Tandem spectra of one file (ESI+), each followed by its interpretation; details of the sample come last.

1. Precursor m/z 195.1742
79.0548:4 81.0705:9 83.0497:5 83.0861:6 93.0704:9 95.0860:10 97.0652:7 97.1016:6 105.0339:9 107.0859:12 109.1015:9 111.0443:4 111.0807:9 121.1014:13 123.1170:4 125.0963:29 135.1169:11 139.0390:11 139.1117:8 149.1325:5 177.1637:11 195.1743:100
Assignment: C13H23O+; most likely C13H22O as [M+H]+. No structure assigned. Observed at 618 s.
Peak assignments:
- m/z 195.1743 C13H23O+ precursor
- m/z 177.1637 C13H21+
- m/z 149.1325 C11H17+
- m/z 139.1117 C9H15O+
- m/z 135.1169 C10H15+
- m/z 125.0963 C8H13O+
- m/z 123.1170 C9H15+
- m/z 111.0807 C7H11O+
- m/z 109.1015 C8H13+
- m/z 107.0859 C8H11+
- m/z 97.1016 C7H13+
- m/z 97.0652 C6H9O+
- m/z 95.0860 C7H11+
- m/z 93.0704 C7H9+
- m/z 83.0861 C6H11+
- m/z 83.0497 C5H7O+
- m/z 81.0705 C6H9+
- m/z 79.0548 C6H7+

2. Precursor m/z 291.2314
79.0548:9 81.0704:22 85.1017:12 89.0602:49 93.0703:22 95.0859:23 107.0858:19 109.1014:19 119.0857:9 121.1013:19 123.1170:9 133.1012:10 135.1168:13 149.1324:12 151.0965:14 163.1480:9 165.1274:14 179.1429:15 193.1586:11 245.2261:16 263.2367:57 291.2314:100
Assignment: Composition C19H31O2+; not identified further. Observed at 619 s.
Peak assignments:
- m/z 291.2314 C19H31O2+ precursor
- m/z 263.2367 C18H31O+
- m/z 245.2261 C18H29+
- m/z 193.1586 C13H21O+
- m/z 179.1429 C12H19O+
- m/z 165.1274 C11H17O+
- m/z 163.1480 C12H19+
- m/z 149.1324 C11H17+
- m/z 135.1168 C10H15+
- m/z 123.1170 C9H15+
- m/z 119.0857 C9H11+
- m/z 109.1014 C8H13+
- m/z 107.0858 C8H11+
- m/z 95.0859 C7H11+
- m/z 93.0703 C7H9+
- m/z 85.1017 C6H13+
- m/z 81.0704 C6H9+
- m/z 79.0548 C6H7+

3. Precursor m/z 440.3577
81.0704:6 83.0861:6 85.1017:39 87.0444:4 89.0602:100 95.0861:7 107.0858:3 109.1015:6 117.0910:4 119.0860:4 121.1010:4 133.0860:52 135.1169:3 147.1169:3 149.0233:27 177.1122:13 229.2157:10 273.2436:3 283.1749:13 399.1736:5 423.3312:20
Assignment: C22H50NO7+; most likely C22H46O7 as [M+NH4]+. No structure assigned. Observed at 619 s.
Peak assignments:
- m/z 283.1749 C12H27O7+
- m/z 177.1122 C8H17O4+
- m/z 109.1015 C8H13+
- m/z 95.0861 C7H11+
- m/z 89.0602 C4H9O2+
- m/z 85.1017 C6H13+
- m/z 83.0861 C6H11+
- m/z 81.0704 C6H9+
Ranked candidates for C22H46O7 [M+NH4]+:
- CCCCCCCCCCOCCOCCOCCOCCOCCOCCO: 45%
- CC(C)CCCCCCCOCCOCCOCCOCCOCCOCCO: 6%
- not listed: 49%

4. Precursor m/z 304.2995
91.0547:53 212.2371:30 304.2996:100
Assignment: Composition C21H38N+; not identified further. Observed at 619 s.
Peak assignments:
- m/z 304.2996 C21H38N+ precursor
- m/z 212.2371 C14H30N+
- m/z 91.0547 C7H7+

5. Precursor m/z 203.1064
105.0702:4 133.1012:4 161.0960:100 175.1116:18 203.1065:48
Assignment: Composition C13H15O2+; not identified further. Observed at 620 s.
Peak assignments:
- m/z 203.1065 C13H15O2+ precursor
- m/z 175.1116 C12H15O+
- m/z 161.0960 C11H13O+
- m/z 105.0702 C8H9+

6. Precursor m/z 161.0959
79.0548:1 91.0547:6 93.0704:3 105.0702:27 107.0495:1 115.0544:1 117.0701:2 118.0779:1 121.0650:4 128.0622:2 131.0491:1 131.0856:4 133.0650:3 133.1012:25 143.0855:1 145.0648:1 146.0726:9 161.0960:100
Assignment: Composition C11H13O+; not identified further. Observed at 620 s.
Peak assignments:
- m/z 161.0960 C11H13O+ precursor
- m/z 146.0726 C10H10O+•
- m/z 145.0648 C10H9O+
- m/z 143.0855 C11H11+
- m/z 133.0650 C9H9O+
- m/z 131.0856 C10H11+
- m/z 121.0650 C8H9O+
- m/z 117.0701 C9H9+
- m/z 115.0544 C9H7+
- m/z 105.0702 C8H9+
- m/z 93.0704 C7H9+
- m/z 91.0547 C7H7+

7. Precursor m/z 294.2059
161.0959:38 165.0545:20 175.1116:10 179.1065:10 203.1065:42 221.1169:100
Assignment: Composition C17H28NO3+; not identified further. Likely class: Benzene and substituted derivatives. Observed at 620 s.
Peak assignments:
- m/z 221.1169 C13H17O3+
- m/z 179.1065 C11H15O2+
- m/z 175.1116 C12H15O+
- m/z 165.0545 C9H9O3+
- m/z 161.0959 C11H13O+

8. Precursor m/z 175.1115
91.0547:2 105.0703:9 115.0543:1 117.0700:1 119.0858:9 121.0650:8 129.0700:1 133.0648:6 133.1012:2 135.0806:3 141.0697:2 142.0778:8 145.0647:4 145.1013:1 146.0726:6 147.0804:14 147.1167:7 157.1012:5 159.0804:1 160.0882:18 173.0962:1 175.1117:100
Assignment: Composition C12H15O+; not identified further. Observed at 621 s.
Peak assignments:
- m/z 175.1117 C12H15O+ precursor
- m/z 160.0882 C11H12O+•
- m/z 159.0804 C11H11O+
- m/z 157.1012 C12H13+
- m/z 147.1167 C11H15+
- m/z 147.0804 C10H11O+
- m/z 146.0726 C10H10O+•
- m/z 145.1013 C11H13+
- m/z 145.0647 C10H9O+
- m/z 142.0778 C11H10+•
- m/z 141.0697 C11H9+
- m/z 135.0806 C9H11O+
- m/z 133.0648 C9H9O+
- m/z 129.0700 C10H9+
- m/z 121.0650 C8H9O+
- m/z 119.0858 C9H11+
- m/z 117.0700 C9H9+
- m/z 115.0543 C9H7+
- m/z 105.0703 C8H9+
- m/z 91.0547 C7H7+

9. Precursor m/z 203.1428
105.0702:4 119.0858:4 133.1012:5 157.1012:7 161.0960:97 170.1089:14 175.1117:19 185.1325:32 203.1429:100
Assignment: Composition C14H19O+; not identified further. Observed at 622 s.
Peak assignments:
- m/z 203.1429 C14H19O+ precursor
- m/z 185.1325 C14H17+
- m/z 175.1117 C12H15O+
- m/z 170.1089 C13H14+•
- m/z 161.0960 C11H13O+
- m/z 157.1012 C12H13+
- m/z 119.0858 C9H11+
- m/z 105.0702 C8H9+

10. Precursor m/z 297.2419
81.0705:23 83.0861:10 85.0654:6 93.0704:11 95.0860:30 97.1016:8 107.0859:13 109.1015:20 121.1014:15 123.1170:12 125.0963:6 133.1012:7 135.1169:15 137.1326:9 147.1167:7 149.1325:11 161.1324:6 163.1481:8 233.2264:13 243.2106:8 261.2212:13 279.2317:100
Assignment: Composition C18H33O3+; not identified further. Observed at 623 s.
Peak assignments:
- m/z 279.2317 C18H31O2+
- m/z 261.2212 C18H29O+
- m/z 243.2106 C18H27+
- m/z 233.2264 C17H29+
- m/z 163.1481 C12H19+
- m/z 161.1324 C12H17+
- m/z 149.1325 C11H17+
- m/z 147.1167 C11H15+
- m/z 137.1326 C10H17+
- m/z 135.1169 C10H15+
- m/z 125.0963 C8H13O+
- m/z 123.1170 C9H15+
- m/z 109.1015 C8H13+
- m/z 107.0859 C8H11+
- m/z 97.1016 C7H13+
- m/z 95.0860 C7H11+
- m/z 93.0704 C7H9+
- m/z 85.0654 C5H9O+
- m/z 83.0861 C6H11+
- m/z 81.0705 C6H9+

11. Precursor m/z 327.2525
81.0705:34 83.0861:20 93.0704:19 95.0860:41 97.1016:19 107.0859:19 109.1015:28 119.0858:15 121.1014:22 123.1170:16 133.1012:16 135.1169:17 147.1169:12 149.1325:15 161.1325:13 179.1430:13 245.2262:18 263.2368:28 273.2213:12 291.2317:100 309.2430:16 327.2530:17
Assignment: Composition C19H35O4+; not identified further. Observed at 623 s.
Peak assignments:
- m/z 327.2530 C19H35O4+ precursor
- m/z 309.2430 C19H33O3+
- m/z 291.2317 C19H31O2+
- m/z 273.2213 C19H29O+
- m/z 263.2368 C18H31O+
- m/z 245.2262 C18H29+
- m/z 179.1430 C12H19O+
- m/z 161.1325 C12H17+
- m/z 149.1325 C11H17+
- m/z 147.1169 C11H15+
- m/z 135.1169 C10H15+
- m/z 123.1170 C9H15+
- m/z 119.0858 C9H11+
- m/z 109.1015 C8H13+
- m/z 107.0859 C8H11+
- m/z 97.1016 C7H13+
- m/z 95.0860 C7H11+
- m/z 93.0704 C7H9+
- m/z 83.0861 C6H11+
- m/z 81.0705 C6H9+

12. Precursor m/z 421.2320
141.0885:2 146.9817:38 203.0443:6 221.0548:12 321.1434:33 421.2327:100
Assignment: C18H39NaO7P+; most likely C18H39O7P as [M+Na]+. No structure assigned. Likely class: Organic phosphoric acids and derivatives. Observed at 624 s.
Peak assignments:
- m/z 421.2327 C18H39NaO7P+ precursor
- m/z 221.0548 C6H15NaO5P+
- m/z 203.0443 C6H13NaO4P+
- m/z 146.9817 C2H5NaO4P+
- m/z 141.0885 C6H14NaO2+
Ranked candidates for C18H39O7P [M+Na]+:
- Tri(butoxyethyl)phosphate, CCCCOCCOP(=O)(OCCOCCCC)OCCOCCCC: 17%
- not listed: 83%

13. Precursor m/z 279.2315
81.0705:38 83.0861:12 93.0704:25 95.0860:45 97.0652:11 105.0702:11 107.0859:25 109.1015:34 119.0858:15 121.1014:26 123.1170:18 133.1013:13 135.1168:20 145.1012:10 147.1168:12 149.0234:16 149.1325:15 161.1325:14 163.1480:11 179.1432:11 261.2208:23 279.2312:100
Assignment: Composition C18H31O2+; not identified further. Observed at 626 s.
Peak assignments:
- m/z 279.2312 C18H31O2+ precursor
- m/z 179.1432 C12H19O+
- m/z 163.1480 C12H19+
- m/z 161.1325 C12H17+
- m/z 149.1325 C11H17+
- m/z 147.1168 C11H15+
- m/z 145.1012 C11H13+
- m/z 135.1168 C10H15+
- m/z 123.1170 C9H15+
- m/z 119.0858 C9H11+
- m/z 109.1015 C8H13+
- m/z 107.0859 C8H11+
- m/z 105.0702 C8H9+
- m/z 97.0652 C6H9O+
- m/z 95.0860 C7H11+
- m/z 93.0704 C7H9+
- m/z 83.0861 C6H11+
- m/z 81.0705 C6H9+

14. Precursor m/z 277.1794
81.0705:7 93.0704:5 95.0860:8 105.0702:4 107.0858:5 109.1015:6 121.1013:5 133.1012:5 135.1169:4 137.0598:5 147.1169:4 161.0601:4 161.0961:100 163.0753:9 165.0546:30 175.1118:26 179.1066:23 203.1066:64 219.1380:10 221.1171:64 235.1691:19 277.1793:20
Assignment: Composition C17H25O3+; not identified further. Observed at 627 s.
Peak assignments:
- m/z 277.1793 C17H25O3+ precursor
- m/z 235.1691 C15H23O2+
- m/z 221.1171 C13H17O3+
- m/z 219.1380 C14H19O2+
- m/z 203.1066 C13H15O2+
- m/z 179.1066 C11H15O2+
- m/z 175.1118 C12H15O+
- m/z 165.0546 C9H9O3+
- m/z 163.0753 C10H11O2+
- m/z 161.0961 C11H13O+
- m/z 161.0601 C10H9O2+
- m/z 147.1169 C11H15+
- m/z 137.0598 C8H9O2+
- m/z 135.1169 C10H15+
- m/z 109.1015 C8H13+
- m/z 107.0858 C8H11+
- m/z 105.0702 C8H9+
- m/z 95.0860 C7H11+
- m/z 93.0704 C7H9+
- m/z 81.0705 C6H9+

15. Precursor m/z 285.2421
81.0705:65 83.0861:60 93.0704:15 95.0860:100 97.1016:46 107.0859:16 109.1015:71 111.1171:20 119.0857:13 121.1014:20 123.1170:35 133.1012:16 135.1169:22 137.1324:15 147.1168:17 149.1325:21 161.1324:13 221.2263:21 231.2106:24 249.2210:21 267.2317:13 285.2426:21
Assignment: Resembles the [M+H]+ spectrum of 8-hydroxy-8-(3-octyloxiran-2-yl)octanoic acid (CCCCCCCCC1OC1C(O)CCCCCCC(=O)O, m/z 315.2530); the precursor differs by -CH2O. Ion C17H33O3+, neutral C17H32O3. The formula is firmer than the structure. Observed at 628 s.
Peak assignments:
- m/z 285.2426 C17H33O3+ precursor
- m/z 249.2210 C17H29O+
- m/z 231.2106 C17H27+
- m/z 221.2263 C16H29+
- m/z 149.1325 C11H17+
- m/z 147.1168 C11H15+
- m/z 137.1324 C10H17+
- m/z 135.1169 C10H15+
- m/z 123.1170 C9H15+
- m/z 119.0857 C9H11+
- m/z 111.1171 C8H15+
- m/z 109.1015 C8H13+
- m/z 107.0859 C8H11+
- m/z 97.1016 C7H13+
- m/z 95.0860 C7H11+
- m/z 93.0704 C7H9+
- m/z 83.0861 C6H11+
- m/z 81.0705 C6H9+

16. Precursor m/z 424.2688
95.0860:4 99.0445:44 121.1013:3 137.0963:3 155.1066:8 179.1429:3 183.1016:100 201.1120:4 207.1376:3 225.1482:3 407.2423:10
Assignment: C23H38NO6+; most likely C23H34O6 as [M+NH4]+. No structure assigned. Observed at 629 s.
Peak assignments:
- m/z 183.1016 C10H15O3+
- m/z 155.1066 C9H15O2+
- m/z 99.0445 C5H7O2+

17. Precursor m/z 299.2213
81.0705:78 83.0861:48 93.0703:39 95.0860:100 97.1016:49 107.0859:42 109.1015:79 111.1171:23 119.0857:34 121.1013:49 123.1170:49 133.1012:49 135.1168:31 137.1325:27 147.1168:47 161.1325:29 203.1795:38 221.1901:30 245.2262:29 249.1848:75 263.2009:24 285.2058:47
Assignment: Composition C17H31O4+; not identified further. Observed at 629 s.
Peak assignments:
- m/z 285.2058 C16H29O4+
- m/z 263.2009 C17H27O2+
- m/z 249.1848 C16H25O2+
- m/z 221.1901 C15H25O+
- m/z 203.1795 C15H23+
- m/z 161.1325 C12H17+
- m/z 147.1168 C11H15+
- m/z 137.1325 C10H17+
- m/z 135.1168 C10H15+
- m/z 123.1170 C9H15+
- m/z 119.0857 C9H11+
- m/z 111.1171 C8H15+
- m/z 109.1015 C8H13+
- m/z 107.0859 C8H11+
- m/z 97.1016 C7H13+
- m/z 95.0860 C7H11+
- m/z 93.0703 C7H9+
- m/z 83.0861 C6H11+
- m/z 81.0705 C6H9+

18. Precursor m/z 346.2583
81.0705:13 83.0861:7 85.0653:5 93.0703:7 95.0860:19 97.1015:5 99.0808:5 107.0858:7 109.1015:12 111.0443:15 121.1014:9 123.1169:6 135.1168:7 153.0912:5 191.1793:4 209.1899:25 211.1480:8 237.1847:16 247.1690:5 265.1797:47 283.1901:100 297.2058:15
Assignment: C18H36NO5+; most likely C18H32O5 as [M+NH4]+. No structure assigned. Observed at 630 s.
Peak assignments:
- m/z 297.2058 C17H29O4+
- m/z 283.1901 C16H27O4+
- m/z 265.1797 C16H25O3+
- m/z 247.1690 C16H23O2+
- m/z 237.1847 C15H25O2+
- m/z 209.1899 C14H25O+
- m/z 153.0912 C9H13O2+
- m/z 135.1168 C10H15+
- m/z 123.1169 C9H15+
- m/z 111.0443 C6H7O2+
- m/z 109.1015 C8H13+
- m/z 107.0858 C8H11+
- m/z 99.0808 C6H11O+
- m/z 97.1015 C7H13+
- m/z 95.0860 C7H11+
- m/z 93.0703 C7H9+
- m/z 85.0653 C5H9O+
- m/z 83.0861 C6H11+
- m/z 81.0705 C6H9+

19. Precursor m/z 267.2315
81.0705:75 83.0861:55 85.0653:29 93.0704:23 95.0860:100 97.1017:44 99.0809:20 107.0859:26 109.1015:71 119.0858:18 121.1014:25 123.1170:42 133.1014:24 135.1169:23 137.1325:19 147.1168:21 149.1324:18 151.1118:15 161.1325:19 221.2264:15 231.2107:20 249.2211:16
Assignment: Composition C17H31O2+; not identified further. Observed at 630 s.
Peak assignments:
- m/z 249.2211 C17H29O+
- m/z 231.2107 C17H27+
- m/z 221.2264 C16H29+
- m/z 151.1118 C10H15O+
- m/z 149.1324 C11H17+
- m/z 137.1325 C10H17+
- m/z 135.1169 C10H15+
- m/z 123.1170 C9H15+
- m/z 119.0858 C9H11+
- m/z 109.1015 C8H13+
- m/z 107.0859 C8H11+
- m/z 99.0809 C6H11O+
- m/z 97.1017 C7H13+
- m/z 95.0860 C7H11+
- m/z 93.0704 C7H9+
- m/z 85.0653 C5H9O+
- m/z 83.0861 C6H11+
- m/z 81.0705 C6H9+

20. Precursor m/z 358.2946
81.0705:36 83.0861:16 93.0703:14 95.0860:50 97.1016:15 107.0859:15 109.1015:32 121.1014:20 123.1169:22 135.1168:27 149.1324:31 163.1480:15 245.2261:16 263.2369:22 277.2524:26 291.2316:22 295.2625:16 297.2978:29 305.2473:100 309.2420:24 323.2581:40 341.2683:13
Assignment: C20H40NO4+; most likely C20H36O4 as [M+NH4]+. No structure assigned. Observed at 632 s.
Peak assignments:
- m/z 323.2581 C20H35O3+
- m/z 305.2473 C20H33O2+
- m/z 291.2316 C19H31O2+
- m/z 277.2524 C19H33O+
- m/z 263.2369 C18H31O+
- m/z 245.2261 C18H29+
- m/z 163.1480 C12H19+
- m/z 149.1324 C11H17+
- m/z 135.1168 C10H15+
- m/z 123.1169 C9H15+
- m/z 109.1015 C8H13+
- m/z 107.0859 C8H11+
- m/z 97.1016 C7H13+
- m/z 95.0860 C7H11+
- m/z 93.0703 C7H9+
- m/z 83.0861 C6H11+
- m/z 81.0705 C6H9+

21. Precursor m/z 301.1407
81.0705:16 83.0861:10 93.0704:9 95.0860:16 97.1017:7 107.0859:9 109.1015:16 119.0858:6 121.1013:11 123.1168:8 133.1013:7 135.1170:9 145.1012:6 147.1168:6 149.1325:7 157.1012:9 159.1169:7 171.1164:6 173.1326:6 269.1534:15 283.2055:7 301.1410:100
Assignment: C16H22NaO4+; most likely C16H22O4 as [M+Na]+. No structure assigned. Observed at 634 s.
Peak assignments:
- m/z 301.1410 C16H22NaO4+ precursor
- m/z 173.1326 C13H17+
- m/z 171.1164 C13H15+
- m/z 159.1169 C12H15+
- m/z 157.1012 C12H13+
- m/z 149.1325 C11H17+
- m/z 147.1168 C11H15+
- m/z 145.1012 C11H13+
- m/z 135.1170 C10H15+
- m/z 123.1168 C9H15+
- m/z 119.0858 C9H11+
- m/z 109.1015 C8H13+
- m/z 107.0859 C8H11+
- m/z 97.1017 C7H13+
- m/z 95.0860 C7H11+
- m/z 93.0704 C7H9+
- m/z 83.0861 C6H11+
- m/z 81.0705 C6H9+

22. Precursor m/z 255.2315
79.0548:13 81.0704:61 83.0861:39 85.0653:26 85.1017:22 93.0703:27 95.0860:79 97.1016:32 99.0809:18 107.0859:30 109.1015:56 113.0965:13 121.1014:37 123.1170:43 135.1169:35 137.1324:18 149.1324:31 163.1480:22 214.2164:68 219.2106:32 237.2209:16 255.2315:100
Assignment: Composition C16H31O2+; not identified further. Observed at 635 s.
Peak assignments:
- m/z 255.2315 C16H31O2+ precursor
- m/z 219.2106 C16H27+
- m/z 137.1324 C10H17+
- m/z 135.1169 C10H15+
- m/z 123.1170 C9H15+
- m/z 113.0965 C7H13O+
- m/z 109.1015 C8H13+
- m/z 107.0859 C8H11+
- m/z 99.0809 C6H11O+
- m/z 97.1016 C7H13+
- m/z 95.0860 C7H11+
- m/z 93.0703 C7H9+
- m/z 85.1017 C6H13+
- m/z 85.0653 C5H9O+
- m/z 83.0861 C6H11+
- m/z 81.0704 C6H9+
- m/z 79.0548 C6H7+

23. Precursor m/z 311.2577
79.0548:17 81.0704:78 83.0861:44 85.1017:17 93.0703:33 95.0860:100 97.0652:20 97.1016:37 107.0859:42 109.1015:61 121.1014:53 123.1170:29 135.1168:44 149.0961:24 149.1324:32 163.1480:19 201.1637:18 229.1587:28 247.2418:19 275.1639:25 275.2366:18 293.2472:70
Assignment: Composition C19H35O3+; not identified further. Observed at 636 s.
Peak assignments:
- m/z 247.2418 C18H31+
- m/z 163.1480 C12H19+
- m/z 149.1324 C11H17+
- m/z 149.0961 C10H13O+
- m/z 135.1168 C10H15+
- m/z 123.1170 C9H15+
- m/z 109.1015 C8H13+
- m/z 107.0859 C8H11+
- m/z 97.1016 C7H13+
- m/z 97.0652 C6H9O+
- m/z 95.0860 C7H11+
- m/z 93.0703 C7H9+
- m/z 85.1017 C6H13+
- m/z 83.0861 C6H11+
- m/z 81.0704 C6H9+
- m/z 79.0548 C6H7+

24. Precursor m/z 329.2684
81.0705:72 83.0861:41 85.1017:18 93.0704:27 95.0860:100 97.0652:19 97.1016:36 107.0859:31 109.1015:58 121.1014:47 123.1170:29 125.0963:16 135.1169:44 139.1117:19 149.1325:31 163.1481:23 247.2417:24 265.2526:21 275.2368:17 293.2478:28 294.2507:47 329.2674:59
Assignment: Level 3: C19H36O4 | [M+H]+ | MG 16:1 or isomer. Could also be Avocadene 1-acetate. Observed at 636 s.
Peak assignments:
- m/z 329.2674 C19H37O4+ precursor
- m/z 163.1481 C12H19+
- m/z 149.1325 C11H17+
- m/z 139.1117 C9H15O+
- m/z 135.1169 C10H15+
- m/z 125.0963 C8H13O+
- m/z 123.1170 C9H15+
- m/z 109.1015 C8H13+
- m/z 107.0859 C8H11+
- m/z 97.1016 C7H13+
- m/z 97.0652 C6H9O+
- m/z 95.0860 C7H11+
- m/z 93.0704 C7H9+
- m/z 85.1017 C6H13+
- m/z 83.0861 C6H11+
- m/z 81.0705 C6H9+

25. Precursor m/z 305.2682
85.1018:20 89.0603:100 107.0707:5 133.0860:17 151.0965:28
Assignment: Composition C17H37O4+; not identified further. Observed at 638 s.
Peak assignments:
- m/z 151.0965 C6H15O4+
- m/z 107.0707 C4H11O3+
- m/z 85.1018 C6H13+

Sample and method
Source given for the study: environmental samples
Mass spectrometer: Q Exactive
This injection: material: seawater extracted on PPL resin; setting: coastal seawater pier; dose: 1 ng; treatment: xenobiotic mix spike; storage ph: 2; time: 20 h
Title: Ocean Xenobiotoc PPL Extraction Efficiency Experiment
